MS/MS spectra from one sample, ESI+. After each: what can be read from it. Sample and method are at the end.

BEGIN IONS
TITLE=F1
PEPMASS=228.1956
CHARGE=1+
67.0544 100 C5H7+
95.0856 90 C7H11+
55.0546 65 C4H7+
81.0698 60 C6H9+
109.1013 47 C8H13+
175.1487 41 C13H19+
193.1583 34 C13H21O+
83.0856 31 C6H11+
228.1966 27 C13H26NO2+ precursor
79.0542 20 C6H7+
97.1013 15 C7H13+
133.1014 13 C10H13+
93.0703 12 C7H9+
69.0700 12 C5H9+
211.1692 10 C13H23O2+
65.0389 10 C5H5+
92.0011 10
111.0806 8 C7H11O+
151.1476 8 C11H19+
91.0545 8 C7H7+
119.0860 7 C9H11+
154.0874 7
END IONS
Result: Ion formula C13H26NO2+; adduct and structure open. Observed at 0.9 min. CE 53.

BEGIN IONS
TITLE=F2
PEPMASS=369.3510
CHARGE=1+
91.0542 100 C7H7+
81.0699 94 C6H9+
351.2165 94
67.0544 85 C5H7+
105.0700 73 C8H9+
79.0543 71 C6H7+
55.0546 65 C4H7+
95.0854 61 C7H11+
93.0700 52 C7H9+
95.0493 49
369.3512 48 C27H45+ precursor
109.1013 46 C8H13+
333.2065 43
69.0700 40 C5H9+
69.0336 39
107.0859 37 C8H11+
119.0859 35 C9H11+
147.1172 27 C11H15+
121.1013 26 C9H13+
92.0013 25
65.0388 23 C5H5+
133.1008 23 C10H13+
END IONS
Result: Ion formula C27H45+; adduct and structure open. Observed at 1.0 min. CE 53.

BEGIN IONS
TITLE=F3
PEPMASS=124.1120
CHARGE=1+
124.1122 100 C8H14N+ precursor
108.0807 38 C7H10N+
109.0889 38
81.0528 25
107.0856 23 C8H11+
96.0809 21 C6H10N+
94.0652 17 C6H8N+
80.0497 16 C5H6N+
81.0573 15
67.0543 15 C5H7+
82.0652 14 C5H8N+
55.0546 10 C4H7+
91.0538 7
END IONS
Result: Ion C8H14N+, likely [M+H]+ of C8H13N; structure open. Observed at 1.2 min. CE 53.
Ranked candidates for C8H13N [M+H]+: 2,4,6-trimethyl-3,4-dihydropyridine, CC1=CC(C)CC(C)=N1: 17% | 2,5,6-trimethyl-3,4-dihydropyridine, CC1=NC(C)=C(C)CC1: 16% | 2,2,3-trimethyl-5-methylidene-1H-pyrrole, C=C1C=C(C)C(C)(C)N1: 7% | none of these: 60%

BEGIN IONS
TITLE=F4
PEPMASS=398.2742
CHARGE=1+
59.0495 100 C3H7O+
381.2484 63 C18H37O8+
131.0704 29 C6H11O3+
92.0006 8
55.0181 6 C3H3O+
398.2759 5 C18H40NO8+ precursor
189.1125 5 C9H17O4+
END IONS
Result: Ion C18H40NO8+, likely [M+NH4]+ of C18H36O8; structure open. Class: Organooxygen compounds. Observed at 1.3 min. CE 53.
Ranked candidates for C18H36O8 [M+NH4]+: CC(O)COC(C)COC(C)COC(C)COC(C)COC(C)C(=O)O (in silico): 20% | CC(O)COC(C)COC(C)COC(C)C(=O)OC(C)COC(C)CO: 3% | none of these: 77%

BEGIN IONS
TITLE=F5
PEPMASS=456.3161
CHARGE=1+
59.0495 100 C3H7O+
439.2913 54 C21H43O9+
456.3183 22 C21H46NO9+ precursor
131.0703 16 C6H11O3+
92.0047 15
247.1565 4
73.0285 4
55.0182 3
136.0704 3
59.9376 3
END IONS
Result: Tentative composition C21H46NO9+. Observed at 1.3 min. CE 53.
Ranked candidates for C21H42O9 [M+NH4]+: CC(O)COC(C)COC(C)COC(C)COC(C)COC(C)COCCC(=O)O: 7% | CCCCOCCOCCOCCOCCOCCOCCOCCC(=O)OCC: 4% | none of these: 89%

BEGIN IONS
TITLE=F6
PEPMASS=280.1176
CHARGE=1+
147.0442 100 C9H7O2+
91.0543 64 C7H7+
205.0860 60 C12H13O3+
65.0388 43 C5H5+
119.0493 17 C8H7O+
END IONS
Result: Tentative composition C14H18NO5+. Another ion of the same compound would help confirm this. Observed at 1.4 min. CE 53.

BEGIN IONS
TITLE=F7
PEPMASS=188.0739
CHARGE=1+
58.9954 100 C2H3S+
188.0741 67 C8H14NO2S+ precursor
84.0810 43 C5H10N+
142.0690 34 C7H12NS+
64.9275 22
57.0703 17 C4H9+
86.0061 14 C3H4NS+
55.0544 9 C4H7+
92.0009 9
105.0003 9 C3H5O2S+
123.9641 8
146.9803 8
99.0260 7 C5H7S+
170.1174 7
70.0654 6 C4H8N+
END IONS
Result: Ion formula C8H14NO2S+; adduct and structure open. Class: Carboxylic acids and derivatives. Observed at 1.4 min. CE 53.

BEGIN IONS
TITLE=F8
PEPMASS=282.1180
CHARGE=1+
189.0396 100 C7H9O6+
207.0501 93 C7H11O7+
115.0391 52 C5H7O3+
157.0133 45
229.0708 36 C10H13O6+
101.0234 32 C4H5O3+
55.0182 27 C3H3O+
57.0338 27 C3H5O+
71.0129 20 C3H3O2+
143.0342 18 C6H7O4+
129.0183 15 C5H5O4+
87.0441 14 C4H7O2+
265.0910 11
61.0287 10 C2H5O2+
211.0603 9 C10H11O5+
282.1192 8 C10H20NO8+ precursor
59.0496 8 C3H7O+
109.0289 8 C6H5O2+
71.0495 7 C4H7O+
89.0238 7 C3H5O3+
73.0287 6 C3H5O2+
91.0546 6 C7H7+
END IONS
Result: Ion C10H20NO8+, likely [M+NH4]+ of C10H16O8; structure open. Observed at 1.5 min. CE 53.

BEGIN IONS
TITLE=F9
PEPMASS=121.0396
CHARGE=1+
121.0397 100 C6H5N2O+ precursor
93.0448 77 C5H5N2+
92.0040 27
66.0340 21 C4H4N+
53.0028 4 C3HO+
54.0706 3
END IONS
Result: Ion C6H5N2O+, likely [M+H]+ of C6H4N2O; structure open. Observed at 1.7 min. CE 53.

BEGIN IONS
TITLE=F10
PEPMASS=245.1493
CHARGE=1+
84.0808 100 C5H10N+
86.0601 48 C4H8NO+
114.0551 47 C5H8NO2+
140.1069 37 C8H14NO+
245.1501 23 C11H21N2O4+ precursor
228.1228 20 C11H18NO4+
86.0966 18 C5H12N+
182.1179 15 C10H16NO2+
124.1201 11
56.0498 11 C3H6N+
69.0700 10 C5H9+
92.0029 10
98.0602 8 C5H8NO+
55.0181 6 C3H3O+
213.1243 6 C10H17N2O3+
123.1170 5 C9H15+
67.0543 5 C5H7+
81.0700 5 C6H9+
131.0085 5 C3H3N2O4+
167.1171 4 C9H15N2O+
58.9955 4
72.0812 4
END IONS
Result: Ion C11H21N2O4+, likely [M+H]+ of C11H20N2O4; structure open. Class: Carboxylic acids and derivatives. Observed at 1.8 min. CE 53.
Ranked candidates for C11H20N2O4 [M+H]+: CC(C)CC(NC(=O)CCCC(N)=O)C(=O)O (in silico): 6% | CCC(C)C(NC(=O)CCCC(N)=O)C(=O)O (in silico): 5% | none of these: 89%

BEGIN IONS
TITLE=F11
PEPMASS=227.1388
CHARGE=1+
70.0653 100 C4H8N+
130.0864 73 C6H12NO2+
227.1395 14 C11H19N2O3+ precursor
92.0032 7
68.0496 6 C4H6N+
86.0961 5 C5H12N+
END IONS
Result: Ion C11H19N2O3+, likely [M+H]+ of C11H18N2O3; structure open. Class: Carboxylic acids and derivatives. Observed at 1.9 min. CE 53.
Ranked candidates for C11H18N2O3 [M+H]+: 1-[(2S)-pyrrolidine-2-carbonyl]piperidine-2-carboxylic acid, O=C(O)C1CCCCN1C(=O)C1CCCN1: 7% | 1-[2-(prop-2-enylamino)acetyl]piperidine-2-carboxylic acid, C=CCNCC(=O)N1CCCCC1C(=O)O: 4% | none of these: 89%

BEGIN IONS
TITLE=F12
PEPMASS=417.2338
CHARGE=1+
86.0965 100 C5H12N+
74.0601 47 C3H8NO+
92.0004 43 C4N2O+•
328.1876 42 C15H26N3O5+
144.0843 29
61.0108 24
56.0498 22 C3H6N+
310.1762 19 C15H24N3O4+
399.2219 19
70.0651 16 C4H8N+
92.0065 14
69.0700 14 C5H9+
112.1125 11 C7H14N+
300.1910 9 C14H26N3O4+
58.0652 9 C3H8N+
91.0546 9 C7H7+
83.0936 9
110.0242 8 C5H4NO2+
53.9752 7
END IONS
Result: Ion C18H33N4O7+, likely [M+H]+ of C18H32N4O7; structure open. Class: Carboxylic acids and derivatives. Observed at 2.1 min. CE 53.
Ranked candidates for C18H32N4O7 [M+H]+: CCC(C)C(NC(=O)C(NC(=O)C(C)NC(C)=O)C(C)O)C(=O)NC(C)C(=O)O (in silico): 17% | none of these: 83%

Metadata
Organism or sample type: Mus musculus
Mass spectrometer: Thermo Q Exactive Orbitrap
Dose: 3 µg per mouse
Material: duodenum intestinal content
Time: 4 h after injection
Treatment: intracerebroventricular leptin
Sample: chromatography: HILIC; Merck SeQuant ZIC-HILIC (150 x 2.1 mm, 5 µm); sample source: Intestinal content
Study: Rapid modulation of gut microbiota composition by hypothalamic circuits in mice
